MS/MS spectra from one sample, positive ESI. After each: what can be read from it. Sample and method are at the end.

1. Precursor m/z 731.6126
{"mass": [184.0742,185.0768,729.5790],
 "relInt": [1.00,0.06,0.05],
 "annotation": ["C5H15NO4P+","",""]}
ID: SM 36:1;O2, C41H83N2O6P, [M+H]+; sphingomyelin by its class-specific fragments. It comes off at 506 s.

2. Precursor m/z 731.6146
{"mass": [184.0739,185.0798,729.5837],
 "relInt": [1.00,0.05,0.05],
 "annotation": ["C5H15NO4P+","",""]}
ID: SM 36:1;O2, C41H83N2O6P, [M+H]+; sphingomyelin by its class-specific fragments. It comes off at 513 s.

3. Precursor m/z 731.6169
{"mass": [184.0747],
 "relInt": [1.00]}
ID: Ion formula C41H84N2O6P+; adduct and structure open. Class: Sphingolipids. It comes off at 515 s.

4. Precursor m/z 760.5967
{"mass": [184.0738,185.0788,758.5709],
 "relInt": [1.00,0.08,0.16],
 "annotation": ["C5H15NO4P+","",""]}
ID: C42H83NO8P+; most likely C42H82NO8P as [M+H]+. No structure assigned. Class: Glycerophospholipids. It comes off at 518 s.

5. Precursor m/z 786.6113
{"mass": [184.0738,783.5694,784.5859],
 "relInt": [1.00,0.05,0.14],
 "annotation": ["C5H15NO4P+","",""]}
ID: Ion formula C44H85NO8P+; adduct and structure open. Class: Glycerophospholipids. It comes off at 518 s.

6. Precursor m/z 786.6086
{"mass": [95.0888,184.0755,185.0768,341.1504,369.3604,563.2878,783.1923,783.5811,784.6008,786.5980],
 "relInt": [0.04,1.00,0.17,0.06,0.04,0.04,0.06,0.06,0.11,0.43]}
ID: PC 36:2, C44H84NO8P, [M+H]+; phosphatidylcholine by its class-specific fragments. It comes off at 524 s.

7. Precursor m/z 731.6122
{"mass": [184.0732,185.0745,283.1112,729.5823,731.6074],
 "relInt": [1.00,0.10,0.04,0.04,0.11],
 "annotation": ["C5H15NO4P+","","","","C41H84N2O6P+ precursor"]}
ID: SM 36:1;O2, C41H83N2O6P, [M+H]+; sphingomyelin by its class-specific fragments. It comes off at 524 s.

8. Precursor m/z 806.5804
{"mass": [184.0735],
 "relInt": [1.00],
 "annotation": ["C5H15NO4P+"]}
ID: C46H81NO8P+; most likely C46H80NO8P as [M+H]+. No structure assigned. Class: Glycerophospholipids. It comes off at 529 s.

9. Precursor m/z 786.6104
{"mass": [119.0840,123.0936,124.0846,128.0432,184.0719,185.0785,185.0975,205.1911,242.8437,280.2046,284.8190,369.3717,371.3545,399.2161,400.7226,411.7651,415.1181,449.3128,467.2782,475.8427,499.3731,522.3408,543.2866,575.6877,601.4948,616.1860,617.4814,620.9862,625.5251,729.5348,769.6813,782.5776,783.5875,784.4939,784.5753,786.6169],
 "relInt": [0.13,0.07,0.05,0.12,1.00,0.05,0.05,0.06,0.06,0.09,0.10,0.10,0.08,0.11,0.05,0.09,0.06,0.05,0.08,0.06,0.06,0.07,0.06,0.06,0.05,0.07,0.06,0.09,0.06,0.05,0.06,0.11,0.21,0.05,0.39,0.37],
 "annotation": ["","","","","","","C13H13O+","","","","","C24H49O2+","C23H47O3+","","","","","","C22H44O8P+","","C25H56O7P+","","","","C35H70O5P+","","","","","","","","","","",""]}
ID: [M+H]+ of PC 36:2, C44H84NO8P (rule-based lipid annotation). It comes off at 534 s.

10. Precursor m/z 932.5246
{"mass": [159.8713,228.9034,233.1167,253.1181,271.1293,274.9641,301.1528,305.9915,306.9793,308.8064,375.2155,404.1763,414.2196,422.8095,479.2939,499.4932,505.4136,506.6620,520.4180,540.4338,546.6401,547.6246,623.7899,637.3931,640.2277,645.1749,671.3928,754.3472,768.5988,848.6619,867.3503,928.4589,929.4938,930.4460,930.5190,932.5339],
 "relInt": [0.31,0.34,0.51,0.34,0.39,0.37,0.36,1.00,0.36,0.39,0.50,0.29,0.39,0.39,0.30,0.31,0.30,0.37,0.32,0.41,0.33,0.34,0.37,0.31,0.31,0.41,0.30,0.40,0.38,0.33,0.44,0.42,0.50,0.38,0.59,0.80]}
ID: Unknown. It comes off at 535 s.

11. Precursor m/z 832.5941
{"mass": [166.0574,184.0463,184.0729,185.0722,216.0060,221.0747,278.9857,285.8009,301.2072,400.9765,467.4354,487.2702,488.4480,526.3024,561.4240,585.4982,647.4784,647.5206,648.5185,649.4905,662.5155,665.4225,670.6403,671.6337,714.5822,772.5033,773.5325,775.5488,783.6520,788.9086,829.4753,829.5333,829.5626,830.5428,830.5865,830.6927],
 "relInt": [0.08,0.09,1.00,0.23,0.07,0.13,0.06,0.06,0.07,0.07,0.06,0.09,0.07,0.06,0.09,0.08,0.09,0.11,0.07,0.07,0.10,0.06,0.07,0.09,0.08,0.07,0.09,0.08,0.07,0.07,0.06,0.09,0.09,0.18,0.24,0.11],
 "annotation": ["","","C5H15NO4P+","","C7H7NO5P+","","","","","","","","C32H58NO2+","","","","","","","","","C37H62O8P+","","C45H83O3+","","","","","","","","","","","",""]}
ID: PC 40:7, C48H82NO8P, [M+H]+; phosphatidylcholine by its class-specific fragments. Sum composition; the individual chains are not resolved. It comes off at 541 s.

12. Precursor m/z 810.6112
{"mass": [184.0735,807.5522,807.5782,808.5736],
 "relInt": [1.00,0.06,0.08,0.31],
 "annotation": ["C5H15NO4P+","","",""]}
ID: [M+H]+ of PC 38:4, C46H84NO8P (rule-based lipid annotation). It comes off at 549 s.

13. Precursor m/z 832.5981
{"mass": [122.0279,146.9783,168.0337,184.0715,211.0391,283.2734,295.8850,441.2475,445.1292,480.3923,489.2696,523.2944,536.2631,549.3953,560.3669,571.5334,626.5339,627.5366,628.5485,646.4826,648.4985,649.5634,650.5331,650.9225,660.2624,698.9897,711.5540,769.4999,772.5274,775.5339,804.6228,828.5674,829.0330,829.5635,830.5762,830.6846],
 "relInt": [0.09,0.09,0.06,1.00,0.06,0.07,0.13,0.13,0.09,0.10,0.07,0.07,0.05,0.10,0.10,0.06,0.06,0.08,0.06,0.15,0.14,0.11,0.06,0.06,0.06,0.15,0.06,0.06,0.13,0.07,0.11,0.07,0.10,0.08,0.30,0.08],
 "annotation": ["","","","","","","","","","","","","","","","","","","","","","","","","","","","","C43H76NNaO7P+","C43H77NaO8P+","","","","","",""]}
ID: Ion formula C46H84NNaO8P+; adduct and structure open. Class: Glycerophospholipids. Another ion of the same compound would help confirm this. It comes off at 549 s.

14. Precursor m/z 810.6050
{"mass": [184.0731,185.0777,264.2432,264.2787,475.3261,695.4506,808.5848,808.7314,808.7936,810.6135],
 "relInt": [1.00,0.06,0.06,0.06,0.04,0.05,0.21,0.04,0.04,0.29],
 "annotation": ["C5H15NO4P+","","","","","","","","","C46H85NO8P+ precursor"]}
ID: Lipid: PC 38:4 (C46H84NO8P, [M+H]+). It comes off at 552 s.

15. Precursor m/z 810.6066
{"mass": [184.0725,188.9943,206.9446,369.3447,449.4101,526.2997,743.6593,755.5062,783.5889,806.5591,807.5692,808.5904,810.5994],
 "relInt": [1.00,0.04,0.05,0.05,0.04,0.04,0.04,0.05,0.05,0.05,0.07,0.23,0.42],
 "annotation": ["C5H15NO4P+","C6H6O5P+","","","C26H58O3P+","C27H45NO7P+","","","C45H84O8P+","","","","C46H85NO8P+ precursor"]}
ID: Level 3: PC 38:4 | C46H84NO8P | [M+H]+. It comes off at 554 s.

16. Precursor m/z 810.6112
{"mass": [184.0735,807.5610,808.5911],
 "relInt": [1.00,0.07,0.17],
 "annotation": ["C5H15NO4P+","",""]}
ID: PC 38:4, C46H84NO8P, [M+H]+; phosphatidylcholine by its class-specific fragments. It comes off at 555 s.

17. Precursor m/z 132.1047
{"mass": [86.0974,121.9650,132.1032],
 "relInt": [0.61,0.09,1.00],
 "annotation": ["C5H12N+","","C6H14NO2+ precursor"]}
ID: C6H14NO2+; most likely C6H13NO2 as [M+H]+. No structure assigned. Class: Carboxylic acids and derivatives. It comes off at 585 s.
Chance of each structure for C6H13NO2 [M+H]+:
- Leucine, CC(C)CC(N)C(=O)O 0.25
- Isoleucine, CCC(C)C(N)C(=O)O 0.08
- other 0.67

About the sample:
Source: Homo sapiens
Mass spectrometer: maXis
Study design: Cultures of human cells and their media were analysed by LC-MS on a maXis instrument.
Preparation in this study: Extraction followed a lab SOP for saliva extraction; LC-MS/MS on a maXis instrument.
Sample: material: cell culture; method: maXis
Dataset: Human cell cultures
